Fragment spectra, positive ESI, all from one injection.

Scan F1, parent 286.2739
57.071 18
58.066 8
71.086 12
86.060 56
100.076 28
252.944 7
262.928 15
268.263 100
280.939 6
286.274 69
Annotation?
Likely formula C17H35NO2 ([M+H]+, ion C17H36NO2+). Estimated probability 0.88. Elutes at 327 s.
Annotated peaks: m/z 57.071 C4H9+; m/z 58.066 C3H8N+; m/z 71.086 C5H11+; m/z 86.060 C4H8NO+; m/z 100.076 C5H10NO+; m/z 268.263 C17H34NO+ (loss of H2O); m/z 286.274 precursor

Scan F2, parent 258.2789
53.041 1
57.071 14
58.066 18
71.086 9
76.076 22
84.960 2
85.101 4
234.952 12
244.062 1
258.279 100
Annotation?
Ion formula C16H36NO+; adduct and structure open. Estimated probability 1.00. Elutes at 329 s.
Annotated peaks: m/z 57.071 C4H9+; m/z 58.066 C3H8N+; m/z 71.086 C5H11+; m/z 76.076 C3H10NO+; m/z 85.101 C6H13+; m/z 258.279 precursor

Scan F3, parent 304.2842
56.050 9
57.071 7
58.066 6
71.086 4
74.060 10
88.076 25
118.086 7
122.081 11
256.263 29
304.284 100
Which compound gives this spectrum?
Ion formula C17H38NO3+; adduct and structure open. Class: Organonitrogen compounds. Estimated probability 0.98. Elutes at 331 s.
Annotated peaks: m/z 56.050 C3H6N+; m/z 57.071 C4H9+; m/z 58.066 C3H8N+; m/z 71.086 C5H11+; m/z 74.060 C3H8NO+; m/z 88.076 C4H10NO+; m/z 118.086 C5H12NO2+; m/z 122.081 C4H12NO3+; m/z 256.263 C16H34NO+ (loss of CH4O2); m/z 304.284 precursor

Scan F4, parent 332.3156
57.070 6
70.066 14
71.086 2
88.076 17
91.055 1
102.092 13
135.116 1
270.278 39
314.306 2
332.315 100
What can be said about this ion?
Likely formula C19H41NO3 ([M+H]+, ion C19H42NO3+). Estimated probability 0.92. Elutes at 335 s.
Candidates for C19H41NO3 [M+H]+, with the chance of each: CCCCCCCCCCCCCN(CCO)CCOCCO (in silico) 20%; other 80%
Annotated peaks: m/z 57.070 C4H9+; m/z 70.066 C4H8N+; m/z 71.086 C5H11+; m/z 88.076 C4H10NO+; m/z 102.092 C5H12NO+; m/z 270.278 C17H36NO+ (loss of C2H6O2); m/z 314.306 C19H40NO2+ (loss of H2O); m/z 332.315 precursor

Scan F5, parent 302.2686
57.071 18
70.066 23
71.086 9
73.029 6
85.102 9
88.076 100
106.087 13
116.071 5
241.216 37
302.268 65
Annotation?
Likely formula C17H35NO3 ([M+H]+, ion C17H36NO3+). Estimated probability 0.97. Elutes at 336 s.
Candidates for C17H35NO3 [M+H]+, with the chance of each: N,N-bis(2-hydroxyethyl)tridecanamide, CCCCCCCCCCCCC(=O)N(CCO)CCO 16%; other 84%
Annotated peaks: m/z 57.071 C4H9+; m/z 70.066 C4H8N+; m/z 71.086 C5H11+; m/z 73.029 C3H5O2+; m/z 85.102 C6H13+; m/z 88.076 C4H10NO+; m/z 106.087 C4H12NO2+; m/z 116.071 C5H10NO2+; m/z 241.216 C15H29O2+ (loss of C2H7NO); m/z 302.268 precursor

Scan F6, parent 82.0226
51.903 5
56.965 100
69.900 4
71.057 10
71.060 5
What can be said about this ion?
No confident match or formula. Elutes at 340 s.

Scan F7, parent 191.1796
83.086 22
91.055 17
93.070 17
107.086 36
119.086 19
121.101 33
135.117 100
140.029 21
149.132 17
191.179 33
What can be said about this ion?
Ion formula C14H23+; adduct and structure open. Estimated probability 1.00. Elutes at 341 s.
Annotated peaks: m/z 83.086 C6H11+; m/z 91.055 C7H7+; m/z 93.070 C7H9+ (loss of C7H14); m/z 107.086 C8H11+ (loss of C6H12); m/z 119.086 C9H11+ (loss of C5H12); m/z 121.101 C9H13+ (loss of C5H10); m/z 135.117 C10H15+ (loss of C4H8); m/z 149.132 C11H17+ (loss of C3H6); m/z 191.179 precursor

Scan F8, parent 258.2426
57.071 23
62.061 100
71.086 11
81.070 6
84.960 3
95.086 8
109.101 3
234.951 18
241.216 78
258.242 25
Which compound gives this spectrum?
Lipid: NAE 13:0 (C15H31NO2, [M+H]+). Elutes at 344 s.
Annotated peaks: m/z 57.071 C4H9+; m/z 62.061 C2H8NO+; m/z 71.086 C5H11+; m/z 81.070 C6H9+; m/z 95.086 C7H11+; m/z 241.216 C15H29O2+ (loss of NH3); m/z 258.242 precursor

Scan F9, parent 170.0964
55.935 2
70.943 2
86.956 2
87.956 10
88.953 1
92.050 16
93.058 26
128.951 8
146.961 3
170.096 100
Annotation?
Ion formula C12H12N+; adduct and structure open. Estimated probability 1.00. Elutes at 348 s.
Annotated peaks: m/z 92.050 C6H6N+ (loss of C6H6); m/z 93.058 C6H7N+•; m/z 170.096 precursor

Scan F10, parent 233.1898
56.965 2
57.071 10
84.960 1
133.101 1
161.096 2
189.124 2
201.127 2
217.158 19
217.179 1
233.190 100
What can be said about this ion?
Likely formula C16H24O ([M+H]+, ion C16H25O+). Estimated probability 0.91. Elutes at 356 s.
Candidates for C16H24O [M+H]+, with the chance of each: 1-(3,5-ditert-butylphenyl)ethanone, CC(=O)c1cc(C(C)(C)C)cc(C(C)(C)C)c1 8%; 2,6-ditert-butyl-4-ethenylphenol, C=Cc1cc(C(C)(C)C)c(O)c(C(C)(C)C)c1 8%; other 84%
Annotated peaks: m/z 57.071 C4H9+; m/z 133.101 C10H13+; m/z 161.096 C11H13O+ (loss of C5H12); m/z 217.158 C15H21O+ (loss of CH4); m/z 233.190 precursor

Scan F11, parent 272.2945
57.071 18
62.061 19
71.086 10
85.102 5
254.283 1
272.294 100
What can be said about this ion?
Likely formula C17H37NO ([M+H]+, ion C17H38NO+). Estimated probability 0.99. Elutes at 363 s.
Candidates for C17H37NO [M+H]+, with the chance of each: CCCCCCCCCCCCCC(C)NCCO (in silico) 12%; 2-pentadecoxyethanamine, CCCCCCCCCCCCCCCOCCN 10%; other 78%
Annotated peaks: m/z 57.071 C4H9+; m/z 62.061 C2H8NO+; m/z 71.086 C5H11+; m/z 85.102 C6H13+; m/z 272.294 precursor

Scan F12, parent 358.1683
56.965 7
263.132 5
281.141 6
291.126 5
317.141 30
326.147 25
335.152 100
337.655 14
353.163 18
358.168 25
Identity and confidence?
No annotation. Elutes at 363 s.

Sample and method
Instrument: Q Exactive Plus
Study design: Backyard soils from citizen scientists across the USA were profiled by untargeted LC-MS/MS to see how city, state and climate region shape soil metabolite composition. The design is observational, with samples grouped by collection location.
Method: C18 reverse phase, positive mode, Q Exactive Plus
State: IL
Extract: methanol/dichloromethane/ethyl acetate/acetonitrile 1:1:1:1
Material: backyard soil
Setting: city: Byron
Project: Universtiy of Oklahoma USA soils 2019
Tags: soil, citizen science
MassIVE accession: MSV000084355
